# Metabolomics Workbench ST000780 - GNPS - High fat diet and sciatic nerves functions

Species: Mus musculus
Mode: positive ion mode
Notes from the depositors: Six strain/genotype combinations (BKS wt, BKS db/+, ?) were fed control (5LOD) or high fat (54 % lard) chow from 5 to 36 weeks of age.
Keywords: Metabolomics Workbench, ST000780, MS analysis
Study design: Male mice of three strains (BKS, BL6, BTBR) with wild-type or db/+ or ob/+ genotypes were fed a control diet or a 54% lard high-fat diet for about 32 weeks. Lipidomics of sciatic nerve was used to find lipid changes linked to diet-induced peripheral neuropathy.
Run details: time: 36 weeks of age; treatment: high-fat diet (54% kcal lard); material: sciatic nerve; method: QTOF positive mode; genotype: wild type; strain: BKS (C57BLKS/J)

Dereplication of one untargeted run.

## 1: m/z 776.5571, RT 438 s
+++, over 30%	385.2739 392.2926 [C20H43NO4P+] 776.5591 [C45H79NO7P+ (precursor)]
++, 10 to 30%	635.5392
+, up to 10%	184.0738 [C5H15NO4P+] 185.0763 294.3142 307.2999 [C21H39O+] 508.2827 [C27H43NO6P+] 758.5465 [C45H77NO6P+ (loss of H2O)]
Composition C45H79NO7P+; not identified further. Likely class: Glycerophospholipids. Estimated probability 1.00.

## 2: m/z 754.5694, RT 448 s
+++, over 30%	339.2909 [C21H39O3+] 613.5553 [C41H73O3+] 754.5725 [C43H81NO7P+ (precursor)]
++, 10 to 30%	365.3058 [C23H41O3+] 416.2935 [C22H43NO4P+]
+, up to 10%	362.2785 367.3220 [C23H43O3+] 390.2772 391.3202 [C25H43O3+] 462.2973 [C23H45NO6P+]
Lipid PE O-38:4 (C43H80NO7P, [M+H]+); chains and positions are not fixed. Estimated probability 0.99.

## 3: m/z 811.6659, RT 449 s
+++, over 30%	184.0744 [C5H15NO4P+] 811.6643 [C47H92N2O6P+ (precursor)]
++, 10 to 30%	793.6596 [C47H90N2O5P+ (loss of H2O)]
+, up to 10%	86.0984 125.0008 [C2H6O4P+] 184.9633 610.5926 628.5360 752.5286 809.0687
Fragments are those of a sphingomyelin. Mass fits SM 42:3;O2, C47H91N2O6P, as [M+H]+.

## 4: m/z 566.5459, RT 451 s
+++, over 30%	264.2694 [C18H34N+] 548.5406 [C36H70NO2+ (loss of H2O)]
++, 10 to 30%	282.2795 [C18H36NO+] 566.5527 [C36H72NO3+ (precursor)]
+, up to 10%	252.2711 [C17H34N+] 284.2944 [C18H38NO+] 518.5311 [C35H68NO+ (loss of CH4O2)] 530.5307 [C36H68NO+ (loss of 2 H2O)] 546.7677
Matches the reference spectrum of Cer 18:1;O2/18:0: C36H71NO3, ion [M+H]+. Double-bond positions are not determined. Belongs to ceramide.

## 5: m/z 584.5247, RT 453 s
+++, over 30%	311.2581 [C19H35O3+] 313.2744 [C19H37O3+] 549.4865 [C35H65O4+ (loss of H2O + NH3)] 584.5264 [C35H70NO5+ (precursor)]
+, up to 10%	237.2229 239.2372 262.2555 285.2432 [C17H33O3+] 339.2898 [C21H39O3+] 567.4990 [C35H67O5+ (loss of NH3)]
Head-group and chain ions give diacylglycerol: DG 16:0_16:1, C35H66O5, [M+NH4]+.

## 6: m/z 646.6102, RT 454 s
+++, over 30%	264.2695 [C18H34N+] 628.6016 [C42H78NO2+ (loss of H2O)]
++, 10 to 30%	610.5892 [C42H76NO+ (loss of 2 H2O)] 646.6127 [C42H80NO3+ (precursor)]
+, up to 10%	252.2701 262.2533 [C18H32N+] 280.2662 282.2795 [C18H36NO+] 598.5941
Level 3: Cer 18:1;O2/24:2 | C42H79NO3 | [M+H]+.

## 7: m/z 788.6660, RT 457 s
+++, over 30%	184.0732
++, 10 to 30%	786.0876
+, up to 10%	86.0981 125.0005 [C2H6O4P+] 184.8510 184.9631 185.0712 [C11H9N2O+] 185.1691 504.3428 524.3692
Ion C44H91N3O6P+, likely [M+NH4]+ of C44H87N2O6P; structure open. Likely class: Sphingolipids. Estimated probability 0.91.

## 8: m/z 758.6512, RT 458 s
+++, over 30%	578.5869 [C38H76NO2+] 596.5975 [C38H78NO3+] 758.6420
+, up to 10%	184.0745 266.2840 [C18H36N+] 284.2959 [C18H38NO+] 302.3059 [C18H40NO2+] 312.3262 [C20H42NO+] 560.5738 [C38H74NO+] 740.6378
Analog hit: HexCer 42:1;O2 | [M+H]+ | delta -54.0470 | -C4H6. That gives C44H87NO8 ([M+H]+). The formula is firmer than the structure.

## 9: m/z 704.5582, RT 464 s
+++, over 30%	313.2746 [C19H37O3+] 392.2933 [C20H43NO4P+] 704.5582 [C39H79NO7P+ (precursor)]
++, 10 to 30%	563.5386 [C37H71O3+]
+, up to 10%	257.2469 294.3167 [C20H40N+] 307.3002 [C21H39O+] 436.2815 [C21H43NO6P+] 466.3289 686.5485
Ion C39H79NO7P+, likely [M+H]+ of C39H78NO7P; structure open. Likely class: Glycerophospholipids. Estimated probability 1.00.

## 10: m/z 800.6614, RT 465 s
+++, over 30%	602.5832 [C44H74+•] 620.5935 [C44H76O+•] 782.6450
++, 10 to 30%	264.2687 [C18H34N+] 590.5851 [C39H76NO2+] 604.5993 [C44H76+•] 638.6067 [C40H80NO4+] 800.6569 [C46H90NO9+ (precursor)]
+, up to 10%	252.2693 [C17H34N+] 356.3528 [C22H46NO2+]
Ion C46H90NO9+, likely [M+H]+ of C46H89NO9; structure open. Likely class: Fatty Acyls. Estimated probability 0.99.

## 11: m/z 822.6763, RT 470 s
+++, over 30%	642.6166 804.6700 [C49H90NO7+ (loss of H2O)]
++, 10 to 30%	264.2692 [C18H34N+] 624.6069 [C43H78NO+]
+, up to 10%	184.0735 262.2531 [C18H32N+] 278.2847 612.6025 626.6245 660.6301 [C43H82NO3+]
Ion C49H92NO8+, likely [M+H]+ of C49H91NO8; structure open. Likely class: Sphingolipids. Estimated probability 0.99.

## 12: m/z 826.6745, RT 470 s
+++, over 30%	628.6015 646.6119 [C42H80NO3+] 808.6624 [C48H90NO8+ (loss of H2O)]
++, 10 to 30%	264.2690 [C18H34N+] 616.6022 [C41H78NO2+] 826.6736 [C48H92NO9+ (precursor)]
+, up to 10%	252.2688 282.2801 630.6180 [C42H80NO2+] 664.6232 [C42H82NO4+]
Ion C48H92NO9+, likely [M+H]+ of C48H91NO9; structure open. Estimated probability 0.99.

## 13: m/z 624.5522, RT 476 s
+++, over 30%	327.2891 [C20H39O3+] 337.2726 [C21H37O3+] 589.5149 606.6068 624.5546 [C38H74NO5+ (precursor)]
+, up to 10%	263.2367 [C18H31O+] 264.2682 [C18H34N+] 265.2707 339.2896 [C21H39O3+] 607.5357 [C38H71O5+ (loss of NH3)]
Head-group and chain ions give diacylglycerol: DG 17:0_18:2, C38H70O5, [M+NH4]+.

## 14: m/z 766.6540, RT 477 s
+++, over 30%	766.6516 [C46H88NO7+ (precursor)]
++, 10 to 30%	264.2685 [C18H34N+] 586.5896 [C40H76NO+]
+, up to 10%	252.2679 [C17H34N+] 282.2788 [C18H36NO+] 340.3580 [C22H46NO+] 574.5890 [C39H76NO+] 588.6047 [C40H78NO+] 604.6005 [C40H78NO2+] 764.1932
Composition C46H88NO7+; not identified further. Estimated probability 0.96.

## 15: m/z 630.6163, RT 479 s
+++, over 30%	264.2697 [C18H34N+] 630.6177 [C42H80NO2+ (precursor)]
++, 10 to 30%	612.6072 [C42H78NO+ (loss of H2O)]
+, up to 10%	252.2695 [C17H34N+] 282.2792 [C18H36NO+] 600.6068 [C41H78NO+ (loss of CH2O)] 628.5953
Composition C42H80NO2+; not identified further. Likely class: Sphingolipids. Estimated probability 1.00.

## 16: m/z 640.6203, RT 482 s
+++, over 30%	622.6109 [C40H80NO3+ (loss of H2O)] 640.6207 [C40H82NO4+ (precursor)]
++, 10 to 30%	605.5380
+, up to 10%	266.2837 [C18H36N+] 284.2962 [C18H38NO+] 311.2930 339.2910 [C21H39O3+] 340.2957 341.2999 604.6036 [C40H78NO2+ (loss of 2 H2O)]
Composition C40H82NO4+; not identified further. Likely class: Sphingolipids. Estimated probability 0.99.

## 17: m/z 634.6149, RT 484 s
+++, over 30%	264.2686 [C18H34N+] 634.6110 [C41H80NO3+ (precursor)]
++, 10 to 30%	616.6027 [C41H78NO2+ (loss of H2O)]
+, up to 10%	250.2535 252.2685 [C17H34N+] 278.2803 282.2803 [C18H36NO+] 370.3705 [C23H48NO2+] 604.6001 [C40H78NO2+ (loss of CH2O)] 632.5467
[M+H]+ of Cer 18:1;O2/23:1, C41H79NO3 (rule-based lipid annotation).

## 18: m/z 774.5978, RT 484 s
+++, over 30%	633.5813 [C41H77O4+]
++, 10 to 30%	184.0745 [C5H15NO4P+]
Composition C43H85NO8P+; not identified further. Likely class: Glycerophospholipids. Estimated probability 0.96.

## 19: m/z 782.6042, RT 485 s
+++, over 30%	391.3214 [C25H43O3+] 782.6034 [C45H85NO7P+ (precursor)]
++, 10 to 30%	392.2927 641.5836
+, up to 10%	388.2628 390.2782 393.3362 [C25H45O3+] 395.3511 [C25H47O3+] 514.3325 [C27H49NO6P+] 764.5983 [C45H83NO6P+ (loss of H2O)]
Ion C45H85NO7P+, likely [M+H]+ of C45H84NO7P; structure open. Likely class: Glycerophospholipids. Estimated probability 0.99.

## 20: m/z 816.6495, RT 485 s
+++, over 30%	184.0742 [C5H15NO4P+] 816.6567 [C46H91NO8P+ (precursor)]
++, 10 to 30%	798.6724
+, up to 10%	125.0011 [C2H6O4P+] 184.9640 185.0769 618.6083 635.6138 [C45H79O+] 636.6198 814.0500
Lipid: PC 38:1 (C46H90NO8P, [M+H]+).

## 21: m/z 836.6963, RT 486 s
+++, over 30%	656.6321 818.6854 [C50H92NO7+ (loss of H2O)]
++, 10 to 30%	264.2694 [C18H34N+] 638.6213 777.5919
+, up to 10%	262.2531 [C18H32N+] 626.6190 653.6005 674.6397 834.0007
Ion C50H94NO8+, likely [M+H]+ of C50H93NO8; structure open. Likely class: Sphingolipids. Estimated probability 0.98.

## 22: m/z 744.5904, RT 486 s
+++, over 30%	339.2879 [C21H39O3+] 744.5854 [C42H83NO7P+ (precursor)]
++, 10 to 30%	406.3061 [C21H45NO4P+] 603.5640
+, up to 10%	100.1126 [C6H14N+] 184.0734 [C5H15NO4P+] 321.3135 [C22H41O+] 353.3034 [C22H41O3+] 392.2910 [C20H43NO4P+] 462.2939
Composition C42H83NO7P+; not identified further. Likely class: Glycerophospholipids. Estimated probability 0.99.

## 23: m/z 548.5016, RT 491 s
+++, over 30%	149.0606 [C9H9O2+] 167.0712 [C9H11O3+] 419.3525 [C27H47O3+] 475.4152 [C31H55O3+ (loss of C4H11N)] 548.5056 [C35H66NO3+ (precursor)]
++, 10 to 30%	107.0508 163.1128 [C11H15O+] 531.4778 [C35H63O3+ (loss of NH3)]
+, up to 10%	205.1225 [C13H17O2+] 219.1754 [C15H23O+]
Composition C35H66NO3+; not identified further. Likely class: Fatty Acyls. Estimated probability 1.00.

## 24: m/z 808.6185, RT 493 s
+++, over 30%	417.3369 [C27H45O3+] 808.6216 [C47H87NO7P+ (precursor)]
++, 10 to 30%	392.2928 667.6009 [C45H79O3+]
+, up to 10%	264.2676 389.3047 [C25H41O3+] 420.3241 540.3466 [C29H51NO6P+] 618.6125 790.6312
Ion C47H87NO7P+, likely [M+H]+ of C47H86NO7P; structure open. Likely class: Glycerophospholipids. Estimated probability 0.99.

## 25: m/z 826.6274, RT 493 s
+++, over 30%	685.6134 [C45H81O4+] 808.6925
++, 10 to 30%	646.6357
+, up to 10%	184.0738 264.2696 [C18H34N+] 265.2731 628.6285 [C39H82NO4+] 644.6324 645.6374 664.6506
phosphatidylethanolamine; PE 42:3; C47H88NO8P; [M+H]+.

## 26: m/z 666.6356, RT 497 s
+++, over 30%	264.2690 [C18H34N+] 630.6168 [C42H80NO2+ (loss of 2 H2O)] 648.6275 [C42H82NO3+ (loss of H2O)]
++, 10 to 30%	666.6326
+, up to 10%	252.2688 [C17H34N+] 342.3069 364.2923 618.6172 [C41H80NO2+ (loss of CH4O2)] 631.5556 649.5626
Composition C42H84NO4+; not identified further. Estimated probability 1.00.

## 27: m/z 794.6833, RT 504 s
+++, over 30%	794.6819 [C48H92NO7+ (precursor)]
++, 10 to 30%	264.2694 [C18H34N+] 614.6224 [C42H80NO+] 632.6327 [C42H82NO2+]
+, up to 10%	252.2695 [C17H34N+] 282.2805 [C18H36NO+] 368.3896 [C24H50NO+] 602.6227 [C41H80NO+] 616.6377 [C42H82NO+] 792.1317
Ion C48H92NO7+, likely [M+H-H2O]+ of C48H93NO8; structure open. Likely class: Sphingolipids. Estimated probability 0.99.

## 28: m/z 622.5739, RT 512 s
+++, over 30%	339.2899 [C21H39O3+] 604.6010
++, 10 to 30%	264.2690 [C18H34N+]
+, up to 10%	252.2683 266.2845 [C18H36N+] 282.2804 [C18H36NO+] 337.2725 574.5861 586.5905 605.5518
Composition C39H76NO4+; not identified further. Likely class: Glycerolipids. Estimated probability 0.98.

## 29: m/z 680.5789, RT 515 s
+++, over 30%	407.3167 [C25H43O4+] 575.5029 [C37H67O4+] 680.5786 [C41H78NO6+ (precursor)]
++, 10 to 30%	383.3168 [C23H43O4+] 662.6524 663.4523
+, up to 10%	264.2685 [C18H34N+] 381.3018 [C23H41O4+] 409.3322 [C25H45O4+] 607.3984
Ion C41H78NO6+, likely [M+NH4]+ of C41H74O6; structure open. Likely class: Glycerolipids. Estimated probability 0.97.

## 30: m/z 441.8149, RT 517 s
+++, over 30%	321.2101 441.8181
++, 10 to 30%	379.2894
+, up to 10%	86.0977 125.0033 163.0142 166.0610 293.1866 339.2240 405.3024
Unassigned.

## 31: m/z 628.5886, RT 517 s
+++, over 30%	327.2909 [C20H39O3+] 341.3040 [C21H41O3+] 593.5483 [C38H73O4+ (loss of H2O + NH3)] 628.5887 [C38H78NO5+ (precursor)]
+, up to 10%	264.2693 [C18H34N+] 267.2741 278.2818 313.2739 355.3193 611.5570
DG 17:0_18:0, C38H74O5, [M+NH4]+; diacylglycerol by its class-specific fragments.

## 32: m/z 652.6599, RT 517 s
+++, over 30%	634.6461 652.6551 [C42H86NO3+ (precursor)]
++, 10 to 30%	284.2962 [C18H38NO+]
+, up to 10%	266.2849 [C18H36N+] 302.3067 [C18H40NO2+] 368.3894 [C24H50NO+] 616.6388 [C42H82NO+ (loss of 2 H2O)] 617.5611 632.6023 632.6448
Lipid Cer 42:0;O2 (C42H85NO3, [M+H]+), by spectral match. (ceramide)

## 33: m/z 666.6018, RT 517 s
+++, over 30%	341.3048 [C21H41O3+] 365.3048 [C23H41O3+] 631.5642 [C41H75O4+ (loss of H2O + NH3)] 666.6027 [C41H80NO5+ (precursor)]
+, up to 10%	291.2680 337.2740 [C21H37O3+] 339.2889 367.3218 [C23H43O3+] 369.3365 [C23H45O3+] 649.5717
diacylglycerol; DG 18:0_20:2; C41H76O5; [M+NH4]+.

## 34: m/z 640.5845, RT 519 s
+++, over 30%	605.5497 [C39H73O4+ (loss of H2O + NH3)]
++, 10 to 30%	339.2905 [C21H39O3+] 341.3061 [C21H41O3+] 640.5891 [C39H78NO5+ (precursor)]
+, up to 10%	623.5599
Ion C39H78NO5+, likely [M+NH4]+ of C39H74O5; structure open. Likely class: Glycerolipids. Estimated probability 1.00.

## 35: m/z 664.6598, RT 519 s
+++, over 30%	264.2704 [C18H34N+] 646.6487 [C43H84NO2+ (loss of H2O)] 664.6660 [C43H86NO3+ (precursor)]
++, 10 to 30%	341.3071 [C21H41O3+]
+, up to 10%	59.0631 278.2851 [C19H36N+] 282.2793 [C18H36NO+] 628.6458 629.5421 646.6976
[M+H]+ of Cer 18:1;O2/25:0, C43H85NO3 (rule-based lipid annotation).

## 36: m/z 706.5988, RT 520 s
+++, over 30%	407.3156 [C25H43O4+] 409.3319 [C25H45O4+] 601.5162 [C39H69O4+] 706.5969 [C43H80NO6+ (precursor)]
++, 10 to 30%	184.0754 [C12H10NO+]
+, up to 10%	263.2383 [C18H31O+] 265.2565 591.5194 [C41H67O2+] 607.6263 689.5679 [C43H77O6+ (loss of NH3)]
Composition C43H80NO6+; not identified further. Likely class: Glycerolipids. Estimated probability 1.00.

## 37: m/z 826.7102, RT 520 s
+++, over 30%	646.6481 [C43H84NO2+] 808.6983 [C49H94NO7+ (loss of H2O)]
++, 10 to 30%	264.2695 [C18H34N+] 628.6390 [C43H82NO+] 826.7085 [C49H96NO8+ (precursor)]
+, up to 10%	278.2854 282.2800 616.6393 630.6540 664.6594 [C43H86NO3+]
Ion C49H96NO8+, likely [M+H]+ of C49H95NO8; structure open. Likely class: Sphingolipids. Estimated probability 0.99.

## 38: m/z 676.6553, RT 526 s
+++, over 30%	676.6498
++, 10 to 30%	264.2697 [C18H34N+] 658.6475 [C44H84NO2+ (loss of H2O)]
+, up to 10%	252.2705 [C17H34N+] 282.2795 [C18H36NO+] 292.3017 [C20H38N+] 391.3165 641.5911 646.6486 [C43H84NO2+ (loss of CH2O)] 659.5900
ceramide; Cer 44:2;O2; C44H85NO3; [M+H]+.
